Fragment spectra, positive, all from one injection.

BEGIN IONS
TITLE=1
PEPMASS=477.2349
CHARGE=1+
169.1336 999 C9H17N2O+
70.0651 849 C4H8N+
120.0807 380 C8H10N+
197.1285 379 C10H17N2O2+
249.0982 235 C11H13N4O3+
281.1136 223 C13H17N2O5+
110.0712 161 C5H8N3+
124.0869 138 C6H10N3+
221.1037 87 C10H13N4O2+
219.1494 78 C13H19N2O+
229.1551 77 C11H21N2O3+
72.0807 66 C4H10N+
86.0964 60 C5H12N+
362.1832 53
344.1966 48 C19H26N3O3+
123.0790 48
477.2370 42 C23H33N4O7+ precursor
116.0707 33
END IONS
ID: Likely formula C23H32N4O7 ([M+H]+, ion C23H33N4O7+). (p = 0.99). RT = 204 s

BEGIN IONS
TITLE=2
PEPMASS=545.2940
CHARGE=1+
286.1404 999 C12H20N3O5+
86.0961 990 C5H12N+
143.1177 811 C7H15N2O+
147.0762 685 C5H11N2O3+
201.1234 385 C9H17N2O3+
130.0495 335 C5H8NO3+
171.1127 332 C8H15N2O2+
260.1608 270 C11H22N3O4+
371.2295 203 C17H31N4O5+
399.2247 159 C18H31N4O6+
72.0805 120 C4H10N+
244.1298 118 C10H18N3O4+
129.1020 110 C6H13N2O+
110.0710 102 C5H8N3+
84.0440 97 C4H6NO+
127.0863 90 C6H11N2O+
229.1188 77
217.1185 75 C9H17N2O4+
END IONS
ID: Likely formula C23H40N6O9 ([M+H]+, ion C23H41N6O9+). (p = 0.98). RT = 202 s

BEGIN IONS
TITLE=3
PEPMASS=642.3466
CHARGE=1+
472.2408 999 C20H34N5O8+
226.1193 914 C10H16N3O3+
355.1620 372 C15H23N4O6+
115.0867 228 C5H11N2O+
198.1241 180 C9H16N3O2+
357.1776 119 C15H25N4O6+
455.2148 116 C20H31N4O8+
525.2674 68 C23H37N6O8+
118.0864 67 C5H12NO2+
258.1092 57
375.1889 45
229.1190 44
143.1182 44 C7H15N2O+
454.2306 40 C20H32N5O7+
338.1357 35
84.0445 32
241.0828 32
373.1733 31
END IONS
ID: Likely formula C28H47N7O10 ([M+H]+, ion C28H48N7O10+). Class: Polypeptides. (p = 1.00). RT = 211 s.
Structure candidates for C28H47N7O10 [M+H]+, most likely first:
- CCC(C)C(NC(=O)CN)C(=O)N1CCCC1C(=O)NC(CCC(N)=O)C(=O)NC(CCC(=O)O)C(=O)NC(C(=O)O)C(C)C (in silico), p=10%
- something else, p=90%

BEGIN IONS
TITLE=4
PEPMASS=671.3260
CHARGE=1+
455.2580 999
358.2030 230 C22H24N5+
227.1062 170 C15H15O2+
86.0975 121
342.1720 116 C21H20N5+
324.1610 112 C23H20N2+•
86.0611 98 C4H8NO+
171.0789 85
199.1109 80
243.1377 77 C16H19O2+
183.1520 72
189.0898 69
359.1986 63 C21H23N6+
127.0883 62
197.1312 57
296.1292 53 C18H18NO3+
98.0613 52
143.0835 49
END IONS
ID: Likely formula C29H46N6O12 ([M+H]+, ion C29H47N6O12+). Class: Polypeptides. (p = 0.95). RT = 209 s

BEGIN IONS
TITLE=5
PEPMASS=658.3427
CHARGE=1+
245.1138 999
414.2359 211 C18H32N5O6+
396.2253 210 C18H30N5O5+
351.2031 176 C17H27N4O4+
283.1409 164 C12H19N4O4+
252.1349 159 C12H18N3O3+
386.2411 157 C17H32N5O5+
368.2299 107 C17H30N5O4+
297.1565 97 C13H21N4O4+
301.1514 85 C12H21N4O5+
282.1820 80 C14H24N3O3+
183.1131 75 C9H15N2O2+
158.1179 68 C8H16NO2+
86.0965 62 C5H12N+
315.1685 60
173.1289 59 C8H17N2O2+
238.1193 52 C11H16N3O3+
357.2501 47 C17H33N4O4+
END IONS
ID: Likely formula C28H47N7O11 ([M+H]+, ion C28H48N7O11+). (p = 0.96). RT = 216 s

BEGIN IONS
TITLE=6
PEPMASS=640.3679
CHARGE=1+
183.1495 999 C10H19N2O+
212.1035 783 C9H14N3O3+
316.1877 753
211.1445 630 C11H19N2O2+
325.1880 614 C15H25N4O4+
86.0963 447 C5H12N+
640.3682 434 C29H50N7O9+ precursor
87.0552 253 C3H7N2O+
308.1614 203
422.2419 187 C22H34N2O6+•
309.1566 149 C14H21N4O4+
430.2314 144
244.1299 140
527.2827 139 C23H39N6O8+
195.0767 139 C9H11N2O3+
307.1775 136 C15H23N4O3+
535.3252 130 C26H43N6O6+
312.1563 120
END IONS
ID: Likely formula C29H49N7O9 ([M+H]+, ion C29H50N7O9+). (p = 0.97). RT = 217 s

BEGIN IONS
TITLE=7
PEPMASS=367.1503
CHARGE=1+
120.0810 999 C8H10N+
142.0502 447 C6H8NO3+
166.0867 447 C9H12NO2+
114.0552 380 C5H8NO2+
156.0659 220 C7H10NO3+
232.0977 197 C13H14NO3+
84.0445 184 C4H6NO+
186.0919 167 C12H12NO+
278.1034 105 C14H16NO5+ loss of C3H7NO2
131.0495 97 C9H7O+
98.0602 94 C5H8NO+
96.0445 91 C5H6NO+
103.0544 76 C8H7+
128.0709 69 C6H10NO2+
68.0496 68 C4H6N+
170.0453 49 C7H8NO4+
202.0716 40
107.0493 27
END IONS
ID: Likely formula C17H22N2O7 ([M+H]+, ion C17H23N2O7+). Class: Carboxylic acids and derivatives. (p = 0.96). RT = 204 s.
Structure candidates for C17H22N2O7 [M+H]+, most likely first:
- COCC(=O)NC(CCC(=O)NC(Cc1ccccc1)C(=O)O)C(=O)O (in silico), p=13%
- something else, p=87%

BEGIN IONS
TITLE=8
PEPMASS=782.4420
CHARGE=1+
555.3129 999 C25H43N6O8+
308.1973 124 C16H26N3O3+
248.1243 109 C9H18N3O5+
200.1394 103 C9H18N3O2+
458.2608 91
409.2452 86
312.1922 48
537.3018 47
183.1494 46 C10H19N2O+
86.0964 46 C5H12N+
211.1443 44 C11H19N2O2+
147.0764 35
391.2347 35
325.1874 34
636.3702 30
427.2558 29
782.4366 28 C35H60N9O11+ precursor
195.1129 28
END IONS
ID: Likely formula C35H59N9O11 ([M+H]+, ion C35H60N9O11+). Class: Polypeptides. (p = 0.98). RT = 221 s.
Structure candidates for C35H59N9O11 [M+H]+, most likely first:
- CCC(C)C(NC(=O)C(N)CC(N)=O)C(=O)N1CCCC1C(=O)N1CCCC1C(=O)NC(CC(C)C)C(=O)NC(C(=O)NC(CCC(N)=O)C(=O)O)C(C)O, p=43%
- something else, p=57%

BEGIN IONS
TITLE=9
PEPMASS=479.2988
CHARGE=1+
251.1514 999
223.1563 858 C11H19N4O+
110.0714 588 C5H8N3+
70.0651 409 C4H8N+
229.1558 322 C11H21N2O3+
178.1344 174 C10H16N3+
86.0964 145 C5H12N+
72.0808 63 C4H10N+
129.1025 48 C6H13N2O+
206.1294 46 C11H16N3O+
84.0808 45 C5H10N+
183.1499 43 C10H19N2O+
120.0811 37
122.0711 37
156.0769 36
269.1622 35
84.0444 35
234.1250 33
END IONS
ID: Likely formula C23H38N6O5 ([M+H]+, ion C23H39N6O5+). Class: Polypeptides. (p = 0.96). RT = 211 s

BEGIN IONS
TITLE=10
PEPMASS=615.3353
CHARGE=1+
183.1493 999 C10H19N2O+
330.2022 963 C15H28N3O5+
211.1441 542 C11H19N2O2+
86.0964 241 C5H12N+
244.1295 165 C10H18N3O4+
312.1920 107 C15H26N3O4+
159.0763 83 C6H11N2O3+
215.1395 79 C10H19N2O3+
233.1501 74
86.0601 63 C4H8NO+
129.1021 63 C6H13N2O+
84.0808 62 C5H10N+
187.0712 60 C7H11N2O4+
127.0866 56 C6H11N2O+
155.0812 51 C7H11N2O2+
120.0808 51 C8H10N+
284.1252 49 C12H18N3O5+
286.1401 42 C12H20N3O5+
END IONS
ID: Likely formula C27H46N6O10 ([M+H]+, ion C27H47N6O10+). (p = 0.99). RT = 203 s

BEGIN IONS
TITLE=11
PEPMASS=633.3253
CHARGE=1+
245.1132 999 C10H17N2O5+
84.0441 706 C4H6NO+
101.0706 612 C4H9N2O+
233.1649 544 C14H21N2O+
120.0804 452 C8H10N+
86.0961 361 C5H12N+
389.2196 330 C20H29N4O4+
261.1597 242 C15H21N2O2+
355.1615 214 C15H23N4O6+
129.1019 161 C6H13N2O+
148.0602 131 C5H10NO4+
86.0598 97 C4H8NO+
127.0863 90 C6H11N2O+
209.0921 81 C10H13N2O3+
84.0805 71 C5H10N+
181.0972 62 C9H13N2O2+
171.0766 60 C7H11N2O3+
183.1490 60 C10H19N2O+
END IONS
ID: Likely formula C30H44N6O9 ([M+H]+, ion C30H45N6O9+). (p = 0.96). RT = 207 s.
Structure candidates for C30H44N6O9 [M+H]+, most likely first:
- CC(C)CC(NC(=O)C(N)Cc1ccccc1)C(=O)NC(CCC(N)=O)C(=O)N1CCCC1C(=O)NC(CCC(=O)O)C(=O)O (in silico), p=19%
- something else, p=81%

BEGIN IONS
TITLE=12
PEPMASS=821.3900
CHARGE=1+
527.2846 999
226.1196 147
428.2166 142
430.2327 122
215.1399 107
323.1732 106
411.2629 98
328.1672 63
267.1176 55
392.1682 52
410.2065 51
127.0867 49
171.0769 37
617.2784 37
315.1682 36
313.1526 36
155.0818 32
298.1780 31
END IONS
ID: Unknown. RT = 219 s

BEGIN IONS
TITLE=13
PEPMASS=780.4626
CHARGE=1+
372.1884 999
226.1190 493 C10H16N3O3+
568.3084 251 C25H42N7O8+
169.1338 170 C9H17N2O+
171.0766 116 C7H11N2O3+
86.0601 103 C4H8NO+
127.0867 102 C6H11N2O+
355.1617 100
428.2155 97
257.1247 79 C10H17N4O4+
258.1088 78 C10H16N3O5+
115.0866 76 C5H11N2O+
213.1602 75 C11H21N2O2+
197.1287 74 C10H17N2O2+
189.0872 70 C7H13N2O4+
155.0815 69 C7H11N2O2+
310.2128 66 C16H28N3O3+
198.1238 65 C9H16N3O2+
END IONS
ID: Likely formula C36H61N9O10 ([M+H]+, ion C36H62N9O10+). Class: Polypeptides. (p = 0.93). RT = 209 s

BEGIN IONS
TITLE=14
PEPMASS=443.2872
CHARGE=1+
70.0650 999 C4H8N+
183.1494 818 C10H19N2O+
211.1444 508 C11H19N2O2+
86.0963 354 C5H12N+
233.1500 98 C10H21N2O4+
230.1584 96
229.1551 88 C11H21N2O3+
324.2289 75 C17H30N3O3+
199.1807 61 C11H23N2O+
186.1239 54 C8H16N3O2+
215.1396 50 C10H19N2O3+
72.0806 50 C4H10N+
71.0684 44
213.0874 41 C9H13N2O4+
330.2022 40
185.0924 35
187.1268 35
352.2067 29
END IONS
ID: Likely formula C21H38N4O6 ([M+H]+, ion C21H39N4O6+). (p = 0.97). RT = 214 s.
Structure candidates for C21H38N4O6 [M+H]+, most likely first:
- CCC(C)C(N)C(=O)N1CCCC1C(=O)NC(C(=O)NC(C(=O)O)C(C)O)C(C)CC (in silico), p=6%
- CCC(C)C(N)C(=O)N1CCCC1C(=O)NC(CC(C)C)C(=O)NC(C(=O)O)C(C)O (in silico), p=4%
- something else, p=90%

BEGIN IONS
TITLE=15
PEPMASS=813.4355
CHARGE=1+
528.3018 999
312.1922 823
183.1493 617 C10H19N2O+
217.1185 593 C9H17N2O4+
597.3231 579
318.1661 427 C13H24N3O6+
211.1442 394 C11H19N2O2+
294.1817 232 C15H24N3O3+
498.2548 130
215.1392 129 C10H19N2O3+
579.3126 117
496.2747 108
199.1077 94 C9H15N2O3+
510.2911 93
813.4304 90 C36H61N8O13+ precursor
159.0765 88 C6H11N2O3+
383.1933 87
300.1558 86
END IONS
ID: Likely formula C36H60N8O13 ([M+H]+, ion C36H61N8O13+). (p = 0.95). RT = 215 s

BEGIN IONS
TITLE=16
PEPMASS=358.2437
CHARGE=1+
89.0595 999 C4H9O2+
133.0859 378
87.0439 113 C4H7O2+
177.1125 64 C8H17O4+
239.1497 36
147.1016 24
103.0752 21
END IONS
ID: Likely formula C15H32O8 ([M+NH4]+, ion C15H36NO8+). (p = 1.00). RT = 209 s.
Structure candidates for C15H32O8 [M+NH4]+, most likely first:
- COCCOCCOCCOCCOCCOCCOCCO, p=30%
- OCCCOCCOCCOCCOCCOCCOCCO, p=19%
- CC(O)COCCOCCOCCOCCOCCOCCO, p=17%
- CC(CO)OCCOCCOCCOCCOCCOCCO (in silico), p=3%
- something else, p=31%

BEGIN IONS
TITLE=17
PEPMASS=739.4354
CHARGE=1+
331.1682 999
226.1233 334 C15H16NO+
527.2936 242 C22H39N8O7+
169.1367 191
229.1594 139 C16H21O+
310.2194 91 C10H28N7O4+
213.1640 87 C16H21+
197.1323 83 C15H17+
185.1685 74
314.1418 70 C7H20N7O7+
216.1023 64 C13H14NO2+
409.2905 61
115.0885 60
234.1132 57 C13H16NO3+
198.1275 56 C14H16N+
217.0862 50 C13H13O3+
331.1195 48 C19H15N4O2+
313.1572 41
END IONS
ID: Likely formula C34H58N8O10 ([M+H]+, ion C34H59N8O10+). (p = 0.93). RT = 213 s

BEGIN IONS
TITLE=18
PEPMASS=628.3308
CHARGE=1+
415.2188 999 C18H31N4O7+
284.1245 461
155.0815 221 C7H11N2O2+
243.1342 158 C11H19N2O4+
186.1239 145 C8H16N3O2+
127.0866 67 C6H11N2O+
256.1293 65 C11H18N3O4+
187.0714 61 C7H11N2O4+
302.1350 61
197.1286 57 C10H17N2O2+
397.2087 44
318.1660 44 C13H24N3O6+
159.0765 42 C6H11N2O3+
369.2135 31
132.1019 28
261.1446 28
141.1023 25
300.1556 24
END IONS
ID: Likely formula C27H45N7O10 ([M+H]+, ion C27H46N7O10+). (p = 0.98). RT = 203 s.
Structure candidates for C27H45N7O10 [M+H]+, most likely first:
- CCC(C)C(NC(=O)C(CCC(=O)O)NC(=O)CNC(=O)C1CCCN1C(=O)C(NC(=O)C(N)CC(N)=O)C(C)C)C(=O)O (in silico), p=8%
- CC(C)CC(NC(=O)C(CCC(=O)O)NC(=O)CNC(=O)C1CCCN1C(=O)C(NC(=O)C(N)CC(N)=O)C(C)C)C(=O)O (in silico), p=3%
- something else, p=89%

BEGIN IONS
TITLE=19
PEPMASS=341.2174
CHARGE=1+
89.0597 999 C4H9O2+
133.0862 277
87.0441 141 C4H7O2+
177.1129 40 C8H17O4+
END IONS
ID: Likely formula C15H32O8 ([M+H]+, ion C15H33O8+). Class: Organooxygen compounds. (p = 0.98). RT = 209 s.
Structure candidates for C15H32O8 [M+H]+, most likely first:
- CC(O)COCCOCCOCCOCCOCCOCCO, p=26%
- COCCOCCOCCOCCOCCOCCOCCO, p=21%
- OCCCOCCOCCOCCOCCOCCOCCO, p=10%
- CC(CO)OCCOCCOCCOCCOCCOCCO (in silico), p=8%
- something else, p=35%

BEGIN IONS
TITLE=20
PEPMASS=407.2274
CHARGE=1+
308.1584 999 C13H23N3NaO4+ loss of C5H9NO
407.2270 437 C18H32N4NaO5+ precursor
211.1055 359 C8H16N2NaO3+
86.0963 272 C5H12N+
70.0650 247 C4H8N+
201.1234 210 C9H17N2O3+
129.1022 73 C6H13N2O+
84.0806 70 C5H10N+
120.0807 57 C8H10N+
138.0525 47 C5H9NNaO2+
72.0807 40 C4H10N+
156.1019 36
245.1133 35
215.1393 31
195.0743 31
157.1335 24
141.1021 23
84.0444 22
END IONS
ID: Likely formula C18H32N4O5 ([M+Na]+, ion C18H32N4NaO5+). (p = 0.95). RT = 199 s.
Structure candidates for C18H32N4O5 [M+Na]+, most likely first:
- CCC(C)C(N)C(=O)NCC(=O)N1CCCC1C(=O)NC(C(=O)O)C(C)C (in silico), p=9%
- CC(C)CC(N)C(=O)NCC(=O)N1CCCC1C(=O)NC(C(=O)O)C(C)C (in silico), p=9%
- something else, p=82%

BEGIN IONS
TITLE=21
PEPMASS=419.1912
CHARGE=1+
306.1068 999 C12H17N3NaO5+
70.0649 291 C4H8N+
419.1914 283 C18H28N4NaO6+ precursor
72.0806 114 C4H10N+
209.0535 111 C7H10N2NaO4+
86.0962 76 C5H12N+
84.0442 49 C4H6NO+
120.0807 38
130.0497 36
169.1335 31
84.0806 29
217.1336 22
129.1020 21
END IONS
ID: Likely formula C18H28N4O6 ([M+Na]+, ion C18H28N4NaO6+). (p = 0.96). RT = 215 s

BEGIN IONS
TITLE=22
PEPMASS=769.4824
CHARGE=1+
215.1392 999 C10H19N2O3+
385.2449 558
272.1609 188
127.0866 45 C6H11N2O+
155.0815 41 C7H11N2O2+
339.2391 37
169.1336 33
367.2339 23
268.1660 22
END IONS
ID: The ion is C36H65N8O10+. (p = 0.99). RT = 199 s

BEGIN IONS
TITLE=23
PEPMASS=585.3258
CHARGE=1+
300.1924 999 C14H26N3O4+
183.1496 831 C10H19N2O+
211.1446 420 C11H19N2O2+
86.0965 257 C5H12N+
129.1024 217 C6H13N2O+
84.0809 104 C5H10N+
203.1393 82 C9H19N2O3+
159.0767 76 C6H11N2O3+
86.0602 70 C4H8NO+
215.1395 66 C10H19N2O3+
120.0808 60 C8H10N+
187.0716 55 C7H11N2O4+
169.1339 53 C9H17N2O+
127.0866 49 C6H11N2O+
155.0819 46 C7H11N2O2+
197.1283 42 C10H17N2O2+
585.3309 42 C26H45N6O9+ precursor
244.1302 39
END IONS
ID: Likely formula C26H44N6O9 ([M+H]+, ion C26H45N6O9+). (p = 0.99). RT = 219 s

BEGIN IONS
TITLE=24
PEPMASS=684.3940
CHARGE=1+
230.1144 999
243.1349 564
86.0964 324 C5H12N+
356.2195 257
215.1399 223 C10H19N2O3+
455.2894 113
213.0875 99
185.1652 89 C10H21N2O+
427.2942 79
474.2106 79
86.0599 69 C4H8NO+
363.1790 60
329.1831 59 C14H25N4O5+
133.0608 52 C4H9N2O3+
127.0867 51 C6H11N2O+
342.2037 50
129.1024 45 C6H13N2O+
346.1518 44 C16H20N5O4+
END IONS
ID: Likely formula C31H53N7O10 ([M+H]+, ion C31H54N7O10+). (p = 0.98). RT = 217 s

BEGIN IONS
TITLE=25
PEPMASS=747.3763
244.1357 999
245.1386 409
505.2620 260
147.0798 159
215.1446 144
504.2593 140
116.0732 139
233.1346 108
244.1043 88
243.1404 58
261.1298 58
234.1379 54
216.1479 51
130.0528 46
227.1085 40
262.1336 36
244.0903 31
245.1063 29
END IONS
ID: No confident match or formula. RT = 208 s

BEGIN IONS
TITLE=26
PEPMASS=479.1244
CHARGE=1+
230.0278 999 C12H8NO2S+
332.0707 709 C15H14N3O4S+
174.0553 656 C10H8NO2+
204.0119 566 C10H6NO2S+
206.0275 554 C10H8NO2S+
70.0652 425 C4H8N+
350.0813 402 C15H16N3O5S+
333.0549 334 C15H13N2O5S+
247.0542 322
160.0397 321 C9H6NO2+
72.0808 315 C4H10N+
199.0717 285 C8H11N2O4+
186.1242 265 C8H16N3O2+
86.0965 202 C5H12N+
284.1250 197 C12H18N3O5+
84.0445 151 C4H6NO+
145.0609 144 C5H9N2O3+
110.0714 140 C5H8N3+
END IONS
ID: Likely formula C20H22N4O8S ([M+H]+, ion C20H23N4O8S+). Class: Carboxylic acids and derivatives. (p = 0.99). RT = 216 s

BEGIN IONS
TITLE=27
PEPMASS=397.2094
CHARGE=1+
70.0651 999 C4H8N+
229.1552 184 C11H21N2O3+
183.1495 128 C10H19N2O+
266.1141 51 C12H16N3O4+
351.2030 43 C17H27N4O4+ loss of CH2O2
183.0768 34
END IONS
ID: Likely formula C18H28N4O6 ([M+H]+, ion C18H29N4O6+). Class: Polypeptides. (p = 0.91). RT = 215 s.
Structure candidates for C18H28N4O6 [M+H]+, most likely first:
- CCC(C)C(NC(=O)C1CCCN1C(=O)CNC(=O)C1CCC(=O)N1)C(=O)O (in silico), p=11%
- CC(C)CC(NC(=O)C1CCCN1C(=O)CNC(=O)C1CCC(=O)N1)C(=O)O (in silico), p=3%
- something else, p=86%

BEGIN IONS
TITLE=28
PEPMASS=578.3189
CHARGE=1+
316.1869 999 C14H26N3O5+
183.1494 880 C10H19N2O+
211.1444 530 C11H19N2O2+
136.0758 173 C8H10NO+
235.1446 171 C13H19N2O2+
298.1766 103 C14H24N3O4+
219.1343 92 C9H19N2O4+
86.0965 82 C5H12N+
263.1393 52 C14H19N2O3+
229.1551 37
201.1236 28
END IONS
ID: Likely formula C28H43N5O8 ([M+H]+, ion C28H44N5O8+). (p = 0.99). RT = 208 s

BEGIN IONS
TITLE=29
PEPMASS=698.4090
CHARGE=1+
312.1920 999
217.1184 749 C9H17N2O4+
183.1492 725 C10H19N2O+
528.3014 537 C24H42N5O8+
211.1441 473 C11H19N2O2+
318.1660 395 C13H24N3O6+
482.2965 388
294.1815 261 C15H24N3O3+
383.2292 209
268.1658 175 C13H22N3O3+
215.1392 131 C10H19N2O3+
199.1077 113 C9H15N2O3+
171.1128 113 C8H15N2O2+
365.2180 90
143.1179 83 C7H15N2O+
300.1556 72 C13H22N3O5+
510.2904 69
454.3023 68
END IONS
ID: Likely formula C32H55N7O10 ([M+H]+, ion C32H56N7O10+). Class: Polypeptides. (p = 0.98). RT = 199 s

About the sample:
Species: Escherichia coli
Mass spectrometer: Orbitrap ID-X
Preparation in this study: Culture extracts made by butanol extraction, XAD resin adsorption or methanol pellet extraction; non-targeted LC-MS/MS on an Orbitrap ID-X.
This injection: medium: M20; extract: XAD resin; method: Orbitrap ID-X LC-MS/MS
Study: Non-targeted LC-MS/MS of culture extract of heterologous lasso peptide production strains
